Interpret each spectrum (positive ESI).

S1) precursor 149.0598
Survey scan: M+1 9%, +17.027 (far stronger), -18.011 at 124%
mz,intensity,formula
103.0547,100,C8H7+ (CH2O2 lost)
79.0549,45,C6H7+ (C3H2O2 lost)
93.0705,39,C7H9+ (C2O2 lost)
121.0288,33,C7H5O2+ (C2H4 lost)
65.0394,22,C5H5+ (C4H4O2 lost)
91.0548,17,C7H7+ (C2H2O2 lost)
107.0496,16,C7H7O+ (C2H2O lost)
95.0497,14,C6H7O+ (C3H2O lost)
121.0651,12,C8H9O+ (CO lost)
111.0446,10,C6H7O2+ (C3H2 lost)
121.0397,9,
93.0341,6,C6H5O+ (C3H4O lost)
104.0581,5,
149.0599,4,precursor
131.0495,4,C9H7O+ (H2O lost)
105.0452,3,
53.0395,3,
130.0655,3,
105.9636,3,
105.0704,2,
The ion is C9H9O2+. Confidence 1.00. Elutes at 9.7 min. CE 55.

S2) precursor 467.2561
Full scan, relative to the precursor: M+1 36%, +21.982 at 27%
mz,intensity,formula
179.0857,100,C14H11+
178.0779,42,C14H10+•
84.0814,29,C5H10N+
127.0868,8,C6H11N2O+
114.0553,7,C5H8NO2+
130.0865,7,C6H12NO2+
180.0890,6,
129.1025,5,C6H13N2O+
70.0659,4,C4H8N+
71.0863,3,
The ion is C27H35N2O5+. Class: Fluorenes. Confidence 0.99. Elutes at 9.4 min. CE 55.

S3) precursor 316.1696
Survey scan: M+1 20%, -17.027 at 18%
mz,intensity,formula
179.0858,100,C14H11+
121.0651,40,C8H9O+
178.0779,33,C14H10+•
165.0701,32,C13H9+
133.0650,14,C9H9O+
191.0857,10,C15H11+
205.1015,8,C16H13+
93.0705,8,C7H9+
134.0730,6,
103.0548,6,C8H7+
91.0549,6,C7H7+
180.0891,5,
253.1016,4,C20H13+ (C2H9NO lost)
203.0856,4,C16H11+
270.1044,3,
190.0781,3,
252.0929,2,
105.0705,2,
95.0497,2,
Ion formula probably C22H22NO+. Confidence 0.75. Elutes at 9.5 min. CE 55.

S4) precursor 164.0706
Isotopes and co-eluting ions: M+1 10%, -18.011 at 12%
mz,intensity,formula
121.0651,100,C8H9O+ (HNCO lost)
164.0707,48,precursor
146.0602,18,C9H8NO+ (H2O lost)
93.0704,14,
119.0495,13,C8H7O+ (CH3NO lost)
103.0547,10,
91.0548,10,C7H7+ (C2H3NO2 lost)
135.0442,5,C8H7O2+ (CH3N lost)
95.0496,4,
147.0442,4,C9H7O2+ (NH3 lost)
122.0684,3,
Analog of noroxyhydrastinine (O=C1NCCc2cc3c(cc21)OCO3); mass difference -27.9949, -CO. Formula C9H9NO2, [M+H]+. The scaffold is a hypothesis. Elutes at 9.5 min. CE 55.

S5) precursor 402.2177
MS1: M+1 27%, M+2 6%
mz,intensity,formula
179.0857,100,C14H11+
178.0778,42,C14H10+•
163.1231,22,C10H15N2+
180.0890,5,
139.0867,3,
Ion formula probably C25H28N3O2+. Class: Fluorenes. Confidence 0.66. Elutes at 9.9 min. CE 55.

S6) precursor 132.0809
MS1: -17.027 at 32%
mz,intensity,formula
132.0810,100,precursor
117.0576,72,C8H7N+•
115.0546,10,C9H7+ (NH3 lost)
105.0703,9,C8H9+ (HCN lost)
130.0654,5,
91.0548,4,C7H7+ (C2H3N lost)
104.0499,3,C7H6N+ (C2H4 lost)
104.0580,3,
118.0610,3,
95.0497,2,
The ion is C9H10N+. Possibly formed in the source. Confidence 1.00. Elutes at 9.4 min. CE 55.

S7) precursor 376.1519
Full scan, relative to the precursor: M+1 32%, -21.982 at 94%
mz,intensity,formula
179.0860,100,C14H11+
178.0779,71,C14H10+•
304.8727,30,
56.9657,12,
160.0648,12,
180.0890,10,
206.0700,6,
171.0762,5,
273.0437,4,
224.0805,4,
170.0492,4,
241.0545,4,
151.9673,4,
88.0762,3,
75.1076,3,
56.9040,3,
The ion is C21H23NNaO4+. Another ion of the same compound would help confirm this. Confidence 0.97. Elutes at 9.9 min. CE 55.

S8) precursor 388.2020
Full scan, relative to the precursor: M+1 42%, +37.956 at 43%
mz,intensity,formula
179.0857,100,C14H11+
178.0779,45,C14H10+•
149.1075,25,C9H13N2+
180.0890,6,
125.0713,2,
304.8760,2,
C24H26N3O2+ fits the precursor and fragments; [M+H]+ of C24H25N3O2. Structure not assigned. Elutes at 9.5 min. CE 55.

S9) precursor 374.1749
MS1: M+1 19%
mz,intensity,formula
179.0858,100,C14H11+
178.0779,49,C14H10+•
91.0548,31,C7H7+
117.0702,16,C9H9+
88.0763,14,C4H10NO+
326.3423,8,
180.0892,7,
135.0918,6,
56.0503,3,
57.0707,2,
74.0608,2,
The ion is C24H24NO3+. Class: Fluorenes. Confidence 0.93. Elutes at 9.7 min. CE 55.
Chance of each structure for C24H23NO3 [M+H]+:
- O=C(NC(CO)Cc1ccccc1)OCC1c2ccccc2-c2ccccc21, p=10%
- other, p=90%

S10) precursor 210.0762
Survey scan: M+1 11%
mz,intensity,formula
120.0811,100,C8H10N+ (C2H2O4 lost)
103.0548,17,C8H7+
146.0602,8,C9H8NO+ (CH2O2 + H2O lost)
121.0846,4,
93.0705,4,
181.0652,3,
205.8604,2,
107.0495,2,
The ion is C10H12NO4+. Class: Carboxylic acids and derivatives. Confidence 1.00. Elutes at 9.8 min. CE 55.

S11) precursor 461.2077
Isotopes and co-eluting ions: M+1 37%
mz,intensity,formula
179.0858,100,C14H11+
178.0779,47,C14H10+•
134.0966,22,C9H12N+
148.1122,18,C10H14N+
84.0814,11,C5H10N+
180.0890,8,
175.1232,6,C11H15N2+
119.0859,5,C9H11+
82.0658,2,
The ion is C27H29N2O5+. Class: Fluorenes. Confidence 0.95. Elutes at 9.7 min. CE 55.

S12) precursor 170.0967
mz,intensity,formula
170.0966,100,precursor
93.0579,66,C6H7N+•
92.0501,40,C6H6N+ (C6H6 lost)
115.0547,7,C9H7+ (C3H5N lost)
153.0702,6,C12H9+ (NH3 lost)
128.0497,5,C9H6N+ (C3H6 lost)
72.0452,4,
146.0602,4,
142.0654,3,C10H8N+ (C2H4 lost)
121.0844,3,
152.0621,3,
65.0394,3,
123.0911,2,
94.0612,2,
155.0731,2,
122.0878,1,
124.0943,1,
89.0716,1,
133.0762,1,
The ion is C12H12N+. Confidence 1.00. Elutes at 9.8 min. CE 55.

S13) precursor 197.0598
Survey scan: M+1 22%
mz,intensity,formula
153.0702,100,C12H9+ (CO2 lost)
197.0598,63,precursor
152.0622,54,C12H8+•
141.0699,12,C11H9+ (C2O2 lost)
169.0650,11,C12H9O+ (CO lost)
168.0892,8,
154.0733,8,
56.9656,5,
179.0855,4,
168.0809,4,
179.0728,3,
115.0544,3,
70.0658,2,
Ion C13H9O2+, likely [M+H]+ of C13H8O2; structure open. Confidence 0.93. Elutes at 9.5 min. CE 55.
Chance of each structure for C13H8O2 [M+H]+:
- 6H-benzo[c]chromen-6-one, O=c1oc2ccccc2c2ccccc12, p=46%
- C=c1oc(=O)c2cccc3cccc1c32, p=6%
- other, p=48%

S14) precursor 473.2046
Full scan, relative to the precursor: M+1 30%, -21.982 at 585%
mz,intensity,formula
179.0859,100,C14H11+
178.0780,54,C14H10+•
138.0527,23,C5H9NNaO2+
180.0892,14,
360.1212,11,C20H19NNaO4+
263.0683,9,C15H12NaO3+
154.0841,8,C6H13NNaO2+
304.8812,7,
119.0858,6,C9H11+
107.0859,5,C8H11+
105.0704,5,C8H9+
133.1012,4,C10H13+
70.0658,4,C4H8N+
376.1517,4,
147.1169,4,
123.1167,3,
114.0917,3,
93.0703,3,
95.0860,3,
109.1016,3,
189.1639,3,
361.1226,3,
Ion C26H30N2NaO5+, likely [M+Na]+ of C26H30N2O5; structure open. Confidence 0.97. Elutes at 9.5 min. CE 55.
Chance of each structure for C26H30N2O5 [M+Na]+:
- CCC(C)C(NC(=O)OCC1c2ccccc2-c2ccccc21)C(=O)N1CCCC1C(=O)O, p=6%
- CC(C)CC(NC(=O)C1CCCN1C(=O)OCC1c2ccccc2-c2ccccc21)C(=O)O, p=6%
- CC(C)CC(NC(=O)OCC1c2ccccc2-c2ccccc21)C(=O)N1CCCC1C(=O)O, p=5%
- CC(C)(C)N(CC(=O)O)C(=O)C1(NC(=O)OCC2c3ccccc3-c3ccccc32)CCC1, p=4%
- other, p=79%

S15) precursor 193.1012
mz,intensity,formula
178.0779,100,C14H10+•
193.1015,15,precursor
135.0443,13,
146.0601,10,
165.0702,9,C13H9+ (C2H4 lost)
179.0809,8,
107.0496,4,
107.9603,3,
147.0635,2,
177.0702,2,
The ion is C15H13+. Confidence 0.96. Elutes at 9.9 min. CE 55.
Chance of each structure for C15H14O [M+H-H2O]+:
- 10-methyl-9,10-dihydroanthracen-9-ol, CC1c2ccccc2C(O)c2ccccc21, p=9%
- p-Methoxystilbene, COc1ccc(C=Cc2ccccc2)cc1, p=7%
- other, p=84%

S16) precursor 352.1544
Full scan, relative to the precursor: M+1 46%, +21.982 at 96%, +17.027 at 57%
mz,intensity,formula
179.0859,100,C14H11+
178.0779,50,C14H10+•
67.0550,16,C5H7+
81.0706,15,C6H9+
95.0861,15,C7H11+
93.0372,12,
84.0815,11,C5H10N+
91.0549,11,C7H7+
227.0638,10,
69.0706,10,C5H9+
204.1215,9,
180.0893,8,
57.0708,8,C4H9+
77.0425,7,
113.0602,6,C6H9O2+
228.0677,6,
79.0549,6,C6H7+
92.0582,5,
95.0497,5,C6H7O+
91.0580,5,
304.8650,5,
165.0701,5,C13H9+
The ion is C21H22NO4+. Class: Fluorenes. Confidence 1.00. Elutes at 9.5 min. CE 55.

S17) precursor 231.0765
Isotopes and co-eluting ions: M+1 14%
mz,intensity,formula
185.0711,100,C11H9N2O+ (CH2O2 lost)
170.0602,36,C11H8NO+ (CH3NO2 lost)
169.0762,28,C11H9N2+ (CH2O3 lost)
159.0919,26,C10H11N2+ (C2O3 lost)
130.0654,22,C9H8N+
132.0810,18,C9H10N+ (C3HNO3 lost)
167.0606,13,C11H7N2+ (CH2O2 + H2O lost)
142.0654,12,C10H8N+ (C2H3NO3 lost)
179.0860,9,
157.0763,7,C10H9N2+ (C2H2O3 lost)
178.0780,7,
115.0547,6,C9H7+
186.0747,6,
158.0603,5,C10H8NO+ (C2H3NO2 lost)
146.0602,5,C9H8NO+ (C3H3NO2 lost)
160.0758,4,
187.0867,3,
144.0808,3,
56.9656,3,
70.0659,3,
171.0637,2,
140.0494,2,
Ion C12H11N2O3+, likely [M+H]+ of C12H10N2O3; structure open. Confidence 0.80. Elutes at 9.4 min. CE 55.

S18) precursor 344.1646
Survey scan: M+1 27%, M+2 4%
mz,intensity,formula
179.0858,100,C14H11+
178.0779,52,C14H10+•
120.0811,36,C8H10N+
180.0891,5,
103.0548,4,
The ion is C23H22NO2+. Confidence 0.95. Elutes at 9.8 min. CE 55.

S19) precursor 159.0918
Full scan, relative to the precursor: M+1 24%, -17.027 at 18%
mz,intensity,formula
132.0810,100,C9H10N+ (HCN lost)
159.0919,55,precursor
130.0654,33,C9H8N+ (CH3N lost)
142.0653,26,C10H8N+ (NH3 lost)
117.0577,20,C8H7N+•
115.0546,15,C9H7+ (CH4N2 lost)
70.0659,5,C4H8N+ (C6H3N lost)
87.0447,5,
97.0082,5,
118.0654,3,
59.0499,3,
133.0843,3,
143.0737,2,
Ion C10H11N2+, likely [M+H]+ of C10H10N2; structure open. Class: Indoles and derivatives. Confidence 0.92. Elutes at 9.5 min. CE 55.
Chance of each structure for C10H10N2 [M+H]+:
- 1,2,3,4-tetrahydropyrrolo[2,3-b]indole, c1ccc2c3c([nH]c2c1)NCC3, p=39%
- 3-(aziridin-2-yl)-1H-indole, c1ccc2c(C3CN3)c[nH]c2c1, p=10%
- 2-(1H-indol-3-yl)ethanimine, N=CCc1c[nH]c2ccccc12, p=6%
- other, p=45%

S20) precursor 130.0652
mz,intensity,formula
130.0653,100,precursor
103.0547,13,C8H7+ (HCN lost)
95.0497,3,
128.0498,2,
97.0081,2,
84.0815,1,
88.1126,1,
53.0394,1,C4H5+ (C5H3N lost)
111.0815,1,
59.9267,1,
120.0240,1,
102.0468,1,
105.0452,1,
The ion is C9H8N+. Confidence 1.00. May be an in-source fragment of S17. Elutes at 9.4 min. CE 55.

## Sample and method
Organism or sample type: Bacteroides thetaiotaomicron
Instrument: Thermo Q-Exactive HF
Preparation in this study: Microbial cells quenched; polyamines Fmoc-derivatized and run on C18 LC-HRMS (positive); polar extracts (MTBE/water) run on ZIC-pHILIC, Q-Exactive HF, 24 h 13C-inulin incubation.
This injection: method: Fmoc-derivatization-LC-HRMS; strain: ATCC 29148; treatment: 13C-labelled inulin tracer; time: 24 h; material: microbial cells
Project: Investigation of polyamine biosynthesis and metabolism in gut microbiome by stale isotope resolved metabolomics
